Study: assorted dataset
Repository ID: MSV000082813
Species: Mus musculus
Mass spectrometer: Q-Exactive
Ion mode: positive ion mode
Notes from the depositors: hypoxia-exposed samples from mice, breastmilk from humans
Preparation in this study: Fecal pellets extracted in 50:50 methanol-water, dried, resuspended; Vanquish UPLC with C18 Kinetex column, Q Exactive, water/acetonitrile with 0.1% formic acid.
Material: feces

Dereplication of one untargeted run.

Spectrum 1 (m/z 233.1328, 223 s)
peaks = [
    (91.0544, 51, "C7H7+"),
    (92.0578, 4),
    (105.0703, 26, "C8H9+"),
    (106.0736, 2),
    (117.0703, 20, "C9H9+"),
    (129.0705, 3, "C10H9+"),
    (155.0860, 10, "C12H11+ (C6H6 lost)"),
    (178.0784, 3),
    (191.0864, 14, "C15H11+ (C3H6 lost)"),
    (203.0866, 2, "C16H11+ (C2H6 lost)"),
    (204.0943, 5),
    (205.1021, 12, "C16H13+ (C2H4 lost)"),
    (206.1053, 2),
    (218.1095, 14, "C17H14+•"),
    (219.1128, 3),
    (233.1330, 100, "precursor")
]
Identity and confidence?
Composition C18H17+; not identified further.

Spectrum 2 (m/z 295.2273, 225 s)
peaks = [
    (55.0548, 29, "C4H7+"),
    (67.0547, 58, "C5H7+"),
    (69.0703, 25, "C5H9+"),
    (71.0860, 78, "C5H11+"),
    (79.0546, 31, "C6H7+"),
    (81.0702, 67, "C6H9+"),
    (83.0858, 36, "C6H11+"),
    (91.0544, 24, "C7H7+"),
    (93.0701, 51, "C7H9+"),
    (95.0858, 44, "C7H11+"),
    (97.0651, 13, "C6H9O+"),
    (97.1015, 44, "C7H13+"),
    (99.0807, 61, "C6H11O+"),
    (105.0703, 23, "C8H9+"),
    (107.0859, 42, "C8H11+"),
    (109.1016, 32, "C8H13+"),
    (111.0809, 28, "C7H11O+"),
    (119.0861, 28, "C9H11+"),
    (121.1017, 30, "C9H13+"),
    (125.0967, 34, "C8H13O+"),
    (133.1018, 30, "C10H13+"),
    (135.1175, 37, "C10H15+"),
    (145.1019, 17, "C11H13+"),
    (147.1174, 30, "C11H15+"),
    (149.1329, 23, "C11H17+"),
    (151.1122, 57, "C10H15O+"),
    (161.1328, 31, "C12H17+"),
    (163.1121, 26, "C11H15O+"),
    (165.1279, 24, "C11H17O+"),
    (179.1438, 20, "C12H19O+"),
    (189.1130, 24),
    (232.9288, 21),
    (259.2061, 19, "C18H27O+ (2 H2O lost)"),
    (277.2169, 100, "C18H29O2+ (H2O lost)"),
    (278.2200, 26),
    (295.2271, 31, "precursor")
]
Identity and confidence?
Composition C18H31O3+; not identified further.

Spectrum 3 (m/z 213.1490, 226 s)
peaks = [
    (55.0548, 9, "C4H7+"),
    (57.0341, 7, "C3H5O+"),
    (67.0547, 74, "C5H7+"),
    (69.0703, 22, "C5H9+"),
    (71.0495, 8, "C4H7O+"),
    (79.0546, 25, "C6H7+"),
    (81.0702, 100, "C6H9+"),
    (82.0735, 8),
    (83.0494, 7, "C5H7O+"),
    (83.0858, 32, "C6H11+"),
    (84.9600, 11),
    (85.0651, 10, "C5H9O+"),
    (88.0759, 13),
    (90.9034, 9),
    (91.0544, 21, "C7H7+"),
    (93.0701, 68, "C7H9+"),
    (95.0857, 40, "C7H11+"),
    (97.0651, 18, "C6H9O+"),
    (105.0702, 7, "C8H9+"),
    (107.0859, 33, "C8H11+"),
    (109.1016, 14, "C8H13+"),
    (111.0808, 13, "C7H11O+"),
    (117.0703, 14, "C9H9+ (C3H12O3 lost)"),
    (121.1017, 19, "C9H13+ (C3H8O3 lost)"),
    (131.0863, 12, "C10H11+ (C2H10O3 lost)"),
    (131.9304, 40),
    (133.1018, 27, "C10H13+ (C2H8O3 lost)"),
    (135.1174, 29, "C10H15+ (C2H6O3 lost)"),
    (141.0011, 12),
    (149.1330, 44, "C11H17+ (CH2O2 + H2O lost)"),
    (149.9409, 94),
    (150.1363, 8),
    (159.1172, 25, "C12H15+ (3 H2O lost)"),
    (172.9570, 21),
    (177.1281, 8, "C12H17O+ (2 H2O lost)"),
    (195.1390, 13, "C12H19O2+ (H2O lost)")
]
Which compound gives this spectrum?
Composition C12H21O3+; not identified further.

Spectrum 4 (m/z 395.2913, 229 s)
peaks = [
    (58.0657, 4, "C3H8N+"),
    (67.0547, 9, "C5H7+"),
    (69.0703, 4, "C5H9+"),
    (70.0655, 100, "C4H8N+"),
    (71.0689, 4),
    (81.0702, 12, "C6H9+"),
    (87.0919, 49, "C4H11N2+"),
    (88.0759, 15, "C4H10NO+"),
    (95.0858, 5, "C7H11+"),
    (109.1016, 6, "C8H13+"),
    (118.0867, 11, "C5H12NO2+"),
    (123.1173, 4, "C9H15+"),
    (147.0810, 8, "C10H11O+"),
    (151.0758, 6, "C9H11O2+"),
    (163.0757, 5, "C10H11O2+"),
    (175.0760, 6, "C11H11O2+"),
    (227.1798, 5),
    (245.1905, 9, "C17H25O+"),
    (273.1853, 6),
    (330.2433, 20, "C21H32NO2+ (CH7NO2 lost)"),
    (331.2469, 5),
    (359.2699, 36, "C22H35N2O2+ (2 H2O lost)"),
    (360.2535, 6, "C22H34NO3+ (H2O + NH3 lost)"),
    (360.2735, 9),
    (377.2805, 47, "C22H37N2O3+ (H2O lost)"),
    (378.2840, 13),
    (395.2912, 19, "precursor")
]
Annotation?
Ion C22H39N2O4+, likely [M+H]+ of C22H38N2O4; structure open.

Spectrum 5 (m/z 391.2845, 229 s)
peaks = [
    (81.0701, 18, "C6H9+"),
    (93.0701, 9, "C7H9+"),
    (95.0857, 15, "C7H11+"),
    (99.0443, 7, "C5H7O2+"),
    (101.0600, 7, "C5H9O2+"),
    (105.0702, 12, "C8H9+"),
    (107.0858, 13, "C8H11+"),
    (109.1015, 15, "C8H13+"),
    (119.0860, 10, "C9H11+"),
    (121.1016, 13, "C9H13+"),
    (131.0861, 7, "C10H11+"),
    (133.1018, 15, "C10H13+"),
    (135.1174, 16, "C10H15+"),
    (145.1017, 14, "C11H13+"),
    (147.1174, 22, "C11H15+"),
    (149.1329, 10, "C11H17+"),
    (159.1171, 41, "C12H15+"),
    (161.1328, 25, "C12H17+"),
    (173.1331, 17, "C13H17+"),
    (175.1487, 9, "C13H19+"),
    (177.1280, 7, "C12H17O+"),
    (185.1332, 8, "C14H17+"),
    (187.1489, 6, "C14H19+"),
    (193.1233, 7, "C12H17O2+"),
    (195.1389, 7, "C12H19O2+"),
    (199.1491, 11, "C15H19+"),
    (207.1386, 7, "C13H19O2+"),
    (213.1645, 11, "C16H21+"),
    (215.1799, 6, "C16H23+"),
    (319.2427, 7, "C24H31+ (H8O4 lost)"),
    (337.2532, 19, "C24H33O+ (3 H2O lost)"),
    (338.2566, 6),
    (355.2638, 100, "C24H35O2+ (2 H2O lost)"),
    (356.2671, 30),
    (373.2742, 19, "C24H37O3+ (H2O lost)"),
    (374.2776, 6)
]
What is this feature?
[M+H-H2O]+ of C24H40O5: cholic acid, CC(CCC(=O)O)C1CCC2C3C(O)CC4CC(O)CCC4(C)C3CC(O)C12C, or an isomer much like it.
Possible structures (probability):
- 3alpha,12alpha-Dihydroxy-5beta-chol-8-en-24-oic Acid, CC(CCC(=O)O)C1CCC2C3=C(CC(O)C21C)C1(C)CCC(O)CC1CC3 as [M+H]+ (0.16)
- cholic acid, CC(CCC(=O)O)C1CCC2C3C(O)CC4CC(O)CCC4(C)C3CC(O)C12C as [M+H-H2O]+ (0.10)
- avicholic acid, CC(CCC(=O)O)C1C(O)CC2C3C(O)CC4CC(O)CCC4(C)C3CCC21C as [M+H-H2O]+ (0.03)
- something else (0.71)

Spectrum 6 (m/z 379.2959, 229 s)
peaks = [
    (67.0547, 11, "C5H7+"),
    (69.0703, 7, "C5H9+"),
    (70.0655, 6, "C4H8N+"),
    (72.0812, 55, "C4H10N+"),
    (79.0546, 4, "C6H7+"),
    (81.0702, 12, "C6H9+"),
    (91.0544, 4, "C7H7+"),
    (93.0701, 8, "C7H9+"),
    (95.0857, 13, "C7H11+"),
    (97.0651, 4, "C6H9O+"),
    (98.0602, 3, "C5H8NO+"),
    (105.0702, 4, "C8H9+"),
    (107.0859, 5, "C8H11+"),
    (109.1016, 9, "C8H13+"),
    (113.0601, 5, "C6H9O2+"),
    (119.0860, 6, "C9H11+"),
    (121.1016, 6, "C9H13+"),
    (125.0603, 3, "C7H9O2+"),
    (131.0861, 3, "C10H11+"),
    (133.1019, 5, "C10H13+"),
    (135.1174, 3, "C10H15+"),
    (147.0810, 4, "C10H11O+"),
    (147.1174, 3, "C11H15+"),
    (154.0867, 3, "C8H12NO2+"),
    (159.1173, 4, "C12H15+"),
    (161.1325, 4, "C12H17+"),
    (227.1800, 4),
    (245.1906, 5, "C17H25O+"),
    (255.1749, 4),
    (344.2592, 13, "C22H34NO2+ (H2O + NH3 lost)"),
    (345.2627, 3),
    (361.2858, 22, "C22H37N2O2+ (H2O lost)"),
    (362.2694, 18, "C22H36NO3+ (NH3 lost)"),
    (362.2894, 5),
    (363.2718, 4),
    (379.2961, 100, "precursor")
]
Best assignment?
Ion C22H39N2O3+, likely [M+H]+ of C22H38N2O3; structure open.

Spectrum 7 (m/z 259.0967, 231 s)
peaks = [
    (119.0497, 5, "C8H7O+"),
    (121.0653, 59, "C8H9O+ (*C(C)c1ccc(O)cc1)"),
    (122.0686, 4),
    (137.0604, 12, "C8H9O2+"),
    (149.0603, 100, "C9H9O2+ (*C(=O)C(C)c1ccc(O)cc1)"),
    (150.0636, 11),
    (165.0551, 19, "C9H9O3+ (*C(C)C(=O)c1ccc(O)cc1O)"),
    (172.9529, 5),
    (213.0917, 6, "C14H13O2+ (CH2O2 lost)"),
    (259.0973, 11, "precursor")
]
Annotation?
[M+H]+ of C15H14O4: O-Desmethylangolensin, CC(C(=O)c1ccc(O)cc1O)c1ccc(O)cc1.
Possible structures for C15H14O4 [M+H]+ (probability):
- O-Desmethylangolensin, CC(C(=O)c1ccc(O)cc1O)c1ccc(O)cc1 (0.97)
- something else (0.03)

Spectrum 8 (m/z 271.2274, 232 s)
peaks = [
    (55.0548, 45, "C4H7+"),
    (57.0704, 23, "C4H9+"),
    (67.0547, 43, "C5H7+"),
    (69.0703, 100, "C5H9+"),
    (79.0546, 15, "C6H7+"),
    (81.0702, 82, "C6H9+"),
    (83.0858, 90, "C6H11+"),
    (91.0544, 16, "C7H7+"),
    (93.0701, 33, "C7H9+"),
    (95.0858, 85, "C7H11+"),
    (97.0651, 16, "C6H9O+"),
    (97.1015, 88, "C7H13+"),
    (105.0702, 18),
    (107.0858, 28, "C8H11+"),
    (109.1016, 50, "C8H13+"),
    (111.1172, 39, "C8H15+"),
    (119.0861, 29),
    (121.1017, 64, "C9H13+"),
    (123.1173, 24, "C9H15+"),
    (133.1018, 40),
    (135.1174, 59, "C10H15+"),
    (137.0967, 13, "C9H13O+"),
    (137.1332, 16, "C10H17+"),
    (139.1125, 13, "C9H15O+"),
    (147.1174, 34),
    (149.1329, 15, "C11H17+"),
    (151.1123, 12),
    (151.1485, 12, "C11H19+"),
    (153.1278, 12, "C10H17O+"),
    (161.1328, 39),
    (165.1278, 11),
    (175.1489, 13),
    (217.1955, 56),
    (230.2120, 18),
    (235.2060, 36),
    (253.2166, 15, "C16H29O2+ (H2O lost)")
]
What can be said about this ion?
Level 3: related to FA 16:1, with +O (+15.9949 Da). 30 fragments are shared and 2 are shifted. Likely C16H30O3, observed as [M+H]+. Probably an extra oxygen (hydroxylated or oxidized form); the site is not known. The link is tentative.

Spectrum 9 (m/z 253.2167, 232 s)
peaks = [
    (55.0548, 39, "C4H7+"),
    (57.0704, 21, "C4H9+"),
    (67.0547, 41, "C5H7+"),
    (69.0703, 100, "C5H9+"),
    (79.0545, 18, "C6H7+"),
    (81.0702, 81, "C6H9+"),
    (83.0858, 96, "C6H11+"),
    (91.0544, 14, "C7H7+"),
    (93.0701, 31, "C7H9+"),
    (95.0857, 86, "C7H11+"),
    (97.1014, 80, "C7H13+"),
    (99.0807, 16, "C6H11O+"),
    (105.0703, 16, "C8H9+"),
    (107.0858, 32, "C8H11+"),
    (109.1015, 53, "C8H13+"),
    (111.0809, 13, "C7H11O+"),
    (111.1172, 34, "C8H15+"),
    (119.0860, 26, "C9H11+"),
    (121.1016, 64, "C9H13+"),
    (123.1173, 23, "C9H15+"),
    (125.0966, 13, "C8H13O+"),
    (133.1018, 40, "C10H13+"),
    (135.1174, 62, "C10H15+"),
    (137.0967, 15, "C9H13O+"),
    (137.1332, 18, "C10H17+"),
    (139.1124, 15, "C9H15O+"),
    (147.1174, 39),
    (149.1329, 15, "C11H17+"),
    (151.1123, 12, "C10H15O+"),
    (153.1278, 12, "C10H17O+"),
    (161.1328, 35),
    (175.1487, 15, "C13H19+ (C3H10O2 lost)"),
    (203.1076, 24),
    (217.1955, 63, "C16H25+ (2 H2O lost)"),
    (235.2060, 39, "C16H27O+ (H2O lost)"),
    (253.2167, 41, "precursor")
]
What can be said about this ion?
Composition C16H29O2+; not identified further.

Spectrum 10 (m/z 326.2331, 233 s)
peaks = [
    (67.0547, 6, "C5H7+"),
    (69.0703, 13, "C5H9+"),
    (79.0545, 6, "C6H7+"),
    (81.0701, 16, "C6H9+"),
    (83.0494, 6, "C5H7O+"),
    (83.0857, 6, "C6H11+"),
    (86.0966, 100, "C5H12N+"),
    (87.0999, 6),
    (91.0542, 5, "C7H7+"),
    (93.0700, 22, "C7H9+"),
    (95.0857, 16, "C7H11+"),
    (105.0701, 5, "C8H9+"),
    (107.0857, 12, "C8H11+"),
    (109.1015, 11, "C8H13+"),
    (119.0859, 5, "C9H11+"),
    (121.1016, 10, "C9H13+"),
    (123.1172, 6, "C9H15+"),
    (128.1075, 7, "C7H14NO+"),
    (131.0860, 4, "C10H11+"),
    (132.1025, 77, "C6H14NO2+"),
    (133.1019, 17, "C10H13+"),
    (133.1061, 4),
    (135.1174, 22, "C10H15+"),
    (149.1329, 13, "C11H17+"),
    (151.1121, 5, "C10H15O+"),
    (159.1171, 8, "C12H15+"),
    (168.1390, 4, "C10H18NO+"),
    (177.1279, 12, "C12H17O+"),
    (262.2168, 8, "C17H28NO+ (CH2O2 + H2O lost)"),
    (280.2276, 5, "C17H30NO2+ (CH2O2 lost)"),
    (303.1633, 5),
    (303.6693, 8),
    (308.2220, 8, "C18H30NO3+ (H2O lost)"),
    (326.2335, 10, "precursor")
]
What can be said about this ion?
Composition C18H32NO4+; not identified further.
Possible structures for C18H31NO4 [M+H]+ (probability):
- N-<9,10-dihydrojasmonoyl>-(S)-isoleucine, CCCCCC1C(=O)CCC1CC(=O)NC(C(=O)O)C(C)CC (0.21)
- something else (0.79)

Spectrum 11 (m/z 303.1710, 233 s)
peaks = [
    (69.0703, 4, "C5H9+"),
    (81.0702, 6, "C6H9+"),
    (95.0493, 3, "C6H7O+"),
    (95.0858, 5, "C7H11+"),
    (105.0701, 4, "C8H9+"),
    (109.1015, 4, "C8H13+"),
    (124.0762, 12, "C7H10NO+"),
    (148.0762, 5, "C9H10NO+"),
    (166.0867, 12, "C9H12NO2+"),
    (180.1026, 39, "C10H14NO2+"),
    (181.1060, 4),
    (230.1417, 5),
    (243.1496, 85, "C15H19N2O+ (C2H4O2 lost)"),
    (244.1530, 17),
    (285.1605, 4, "C17H21N2O2+ (H2O lost)"),
    (303.1709, 100, "precursor")
]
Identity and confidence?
Ion C17H23N2O3+, likely [M+H]+ of C17H22N2O3; structure open.
Possible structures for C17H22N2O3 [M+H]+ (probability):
- CCC1=C(C)C(=O)NC1=Cc1[nH]c(C)c(CCC(=O)O)c1C (0.16)
- something else (0.84)

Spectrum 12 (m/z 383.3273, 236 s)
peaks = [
    (67.0547, 8, "C5H7+"),
    (70.0655, 22, "C4H8N+"),
    (72.0812, 70, "C4H10N+"),
    (73.0651, 4, "C4H9O+"),
    (81.0702, 11, "C6H9+"),
    (93.0701, 6, "C7H9+"),
    (95.0857, 12, "C7H11+"),
    (98.0603, 5, "C5H8NO+"),
    (107.0858, 6, "C8H11+"),
    (109.1016, 6, "C8H13+"),
    (121.1017, 7, "C9H13+"),
    (133.1017, 5, "C10H13+"),
    (135.1174, 4, "C10H15+"),
    (348.2903, 58, "C22H38NO2+ (H2O + NH3 lost)"),
    (349.2938, 15),
    (365.3169, 100, "C22H41N2O2+ (H2O lost)"),
    (366.3202, 30)
]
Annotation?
Ion C22H43N2O3+, likely [M+H]+ of C22H42N2O3; structure open.

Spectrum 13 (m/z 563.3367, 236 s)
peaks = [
    (60.0813, 33, "C3H10N+"),
    (67.0546, 18, "C5H7+"),
    (69.0703, 9, "C5H9+"),
    (79.0546, 10, "C6H7+"),
    (81.0702, 28, "C6H9+"),
    (83.0858, 17, "C6H11+"),
    (85.0286, 100, "C4H5O2+"),
    (86.0966, 17, "C5H12N+"),
    (91.0544, 10, "C7H7+"),
    (93.0701, 23, "C7H9+"),
    (95.0857, 27, "C7H11+"),
    (105.0702, 11, "C8H9+"),
    (107.0859, 22, "C8H11+"),
    (109.1016, 13, "C8H13+"),
    (110.0717, 11),
    (121.1017, 47, "C9H13+"),
    (123.1174, 9, "C9H15+"),
    (126.0225, 96, "C2H8NO3S+"),
    (133.1019, 15, "C10H13+"),
    (135.1175, 30, "C10H15+"),
    (144.1024, 29, "C7H14NO2+"),
    (145.1015, 15, "C11H13+"),
    (147.1176, 15, "C11H15+"),
    (149.1330, 13, "C11H17+"),
    (156.0769, 10),
    (159.1173, 15, "C12H15+"),
    (161.1329, 10, "C12H17+"),
    (277.2164, 29, "C18H29O2+"),
    (278.2202, 12),
    (413.3058, 80),
    (414.3092, 18),
    (431.3164, 46),
    (437.3393, 9, "C25H45N2O4+"),
    (438.3217, 54, "C25H44NO5+"),
    (439.3239, 14),
    (563.3365, 70, "precursor")
]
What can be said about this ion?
Ion C27H51N2O8S+, likely [M+H]+ of C27H50N2O8S; structure open.
Possible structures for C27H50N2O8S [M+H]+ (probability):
- C[N+](C)(C)CC(CC(=O)[O-])OC(=O)CCCCCCCC=CCCCCCCCC(=O)NCCS(=O)(=O)O (in silico) (0.19)
- something else (0.81)

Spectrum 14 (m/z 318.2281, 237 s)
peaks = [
    (67.0546, 13, "C5H7+"),
    (69.0703, 6, "C5H9+"),
    (81.0702, 36, "C6H9+"),
    (83.0858, 10, "C6H11+"),
    (91.0544, 7, "C7H7+"),
    (93.0701, 9, "C7H9+"),
    (95.0857, 39, "C7H11+"),
    (97.1014, 6, "C7H13+"),
    (105.0704, 7, "C8H9+"),
    (107.0858, 8, "C8H11+"),
    (109.1016, 30, "C8H13+"),
    (119.0862, 9, "C9H11+"),
    (121.1016, 19, "C9H13+"),
    (123.0810, 6, "C8H11O+"),
    (123.1174, 15, "C9H15+"),
    (125.0967, 7, "C8H13O+"),
    (131.0862, 8, "C10H11+"),
    (133.1018, 13, "C10H13+"),
    (135.1175, 15, "C10H15+"),
    (137.0969, 10, "C9H13O+"),
    (139.0760, 34, "C8H11O2+"),
    (145.1019, 9, "C11H13+"),
    (147.1174, 7, "C11H15+"),
    (153.0916, 21, "C9H13O2+"),
    (159.1171, 7, "C12H15+"),
    (173.1331, 7, "C13H17+"),
    (181.1230, 6),
    (201.1648, 43, "C15H21+"),
    (202.1680, 8),
    (219.1748, 31, "C15H23O+ (CH9NO4 lost)"),
    (237.1854, 100, "C15H25O2+ (CH7NO3 lost)"),
    (238.1887, 20),
    (247.1697, 12, "C16H23O2+ (H9NO3 lost)"),
    (265.1803, 42, "C16H25O3+ (2 H2O + NH3 lost)"),
    (266.1837, 9),
    (283.1909, 21, "C16H27O4+ (H2O + NH3 lost)")
]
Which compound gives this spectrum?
Ion C16H32NO5+, likely [M+NH4]+ of C16H28O5; structure open.

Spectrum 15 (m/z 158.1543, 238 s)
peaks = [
    (57.0341, 2, "C3H5O+"),
    (57.0704, 9, "C4H9+"),
    (72.0448, 5, "C3H6NO+ (C6H14 lost)"),
    (72.0812, 6, "C4H10N+ (C5H10O lost)"),
    (102.0916, 40, "C5H12NO+ (C4H8 lost)"),
    (103.0951, 2),
    (112.0761, 2),
    (114.0554, 3),
    (117.9599, 2),
    (118.0866, 2),
    (125.0032, 2),
    (158.1543, 100, "precursor")
]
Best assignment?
Ion C9H20NO+, likely [M+H]+ of C9H19NO; structure open.

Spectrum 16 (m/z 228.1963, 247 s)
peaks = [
    (55.0548, 16, "C4H7+"),
    (67.0547, 30, "C5H7+"),
    (69.0703, 22, "C5H9+"),
    (81.0702, 41, "C6H9+"),
    (83.0858, 40, "C6H11+"),
    (85.0650, 8, "C5H9O+"),
    (93.0702, 12, "C7H9+"),
    (95.0857, 100, "C7H11+"),
    (96.0891, 7),
    (97.0651, 10, "C6H9O+"),
    (97.1015, 29, "C7H13+"),
    (105.0702, 9, "C8H9+"),
    (107.0859, 9, "C8H11+"),
    (109.1016, 60, "C8H13+"),
    (111.0808, 10, "C7H11O+"),
    (116.9521, 16),
    (117.9599, 8),
    (118.9678, 6),
    (119.0860, 17, "C9H11+"),
    (123.1173, 9, "C9H15+"),
    (133.1018, 22, "C10H13+ (C3H13NO2 lost)"),
    (134.9629, 9),
    (135.1173, 8, "C10H15+ (C3H11NO2 lost)"),
    (137.0968, 9),
    (147.1174, 14, "C11H15+ (C2H11NO2 lost)"),
    (149.1330, 7, "C11H17+ (C2H9NO2 lost)"),
    (151.1486, 12, "C11H19+ (C2H7NO2 lost)"),
    (163.9406, 14),
    (163.9653, 20),
    (175.1488, 65, "C13H19+ (2 H2O + NH3 lost)"),
    (176.1521, 9),
    (181.9514, 8),
    (186.9570, 7),
    (193.1597, 25, "C13H21O+ (H2O + NH3 lost)"),
    (211.1700, 7, "C13H23O2+ (NH3 lost)"),
    (228.1962, 10, "precursor")
]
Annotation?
Composition C13H26NO2+; not identified further.

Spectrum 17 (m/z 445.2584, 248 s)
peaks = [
    (67.0547, 8, "C5H7+"),
    (69.0703, 9, "C5H9+"),
    (79.0546, 8, "C6H7+"),
    (81.0702, 18, "C6H9+"),
    (83.0494, 11, "C5H7O+"),
    (84.0811, 9),
    (86.0968, 12),
    (93.0700, 12, "C7H9+"),
    (95.0857, 17, "C7H11+"),
    (99.0807, 6, "C6H11O+"),
    (105.0702, 10, "C8H9+"),
    (107.0859, 14, "C8H11+"),
    (109.1015, 11, "C8H13+"),
    (119.0861, 11, "C9H11+"),
    (121.1017, 8, "C9H13+"),
    (130.0506, 9),
    (131.0863, 7, "C10H11+"),
    (133.0655, 100, "C9H9O+"),
    (133.1019, 10, "C10H13+"),
    (135.1174, 7, "C10H15+"),
    (145.1019, 8, "C11H13+"),
    (146.0276, 15),
    (147.1175, 10, "C11H15+"),
    (148.0609, 7),
    (149.1330, 7, "C11H17+"),
    (159.1171, 9, "C12H15+"),
    (161.1329, 7, "C12H17+"),
    (257.1911, 14, "C18H25O+"),
    (267.1747, 14, "C19H23O+"),
    (333.1449, 7),
    (389.1948, 11),
    (401.2328, 7, "C24H33O5+ (C2H4O lost)"),
    (409.2380, 10, "C26H33O4+ (2 H2O lost)"),
    (427.2485, 44, "C26H35O5+ (H2O lost)"),
    (428.2510, 21),
    (445.2601, 12, "precursor")
]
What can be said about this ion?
The ion is best explained as C26H37O6+.

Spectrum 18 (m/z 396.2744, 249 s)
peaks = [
    (57.0704, 41, "C4H9+"),
    (67.0547, 56, "C5H7+"),
    (69.0703, 63, "C5H9+"),
    (71.0860, 29, "C5H11+"),
    (74.0717, 47),
    (79.0546, 53, "C6H7+"),
    (81.0702, 100, "C6H9+"),
    (83.0859, 31, "C6H11+"),
    (91.0545, 72, "C7H7+"),
    (93.0702, 85, "C7H9+"),
    (95.0858, 79, "C7H11+"),
    (105.0702, 54, "C8H9+"),
    (107.0859, 52, "C8H11+"),
    (109.1016, 46, "C8H13+"),
    (117.0702, 54, "C9H9+"),
    (119.0860, 92, "C9H11+"),
    (121.1017, 67, "C9H13+"),
    (129.0703, 46, "C10H9+"),
    (131.0863, 97, "C10H11+"),
    (133.1018, 64, "C10H13+"),
    (141.0707, 31, "C11H9+"),
    (141.1281, 32, "C9H17O+"),
    (143.0862, 53, "C11H11+"),
    (145.1017, 62, "C11H13+"),
    (147.1174, 32, "C11H15+"),
    (157.1016, 57, "C12H13+"),
    (159.1171, 34, "C12H15+"),
    (169.1015, 53, "C13H13+"),
    (171.1172, 46, "C13H15+"),
    (185.1334, 35, "C14H17+"),
    (187.1125, 29, "C13H15O+"),
    (221.0818, 46),
    (279.2328, 31, "C18H31O2+"),
    (361.2041, 31),
    (379.2390, 44),
    (379.3157, 33)
]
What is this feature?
Composition C22H38NO5+; not identified further.
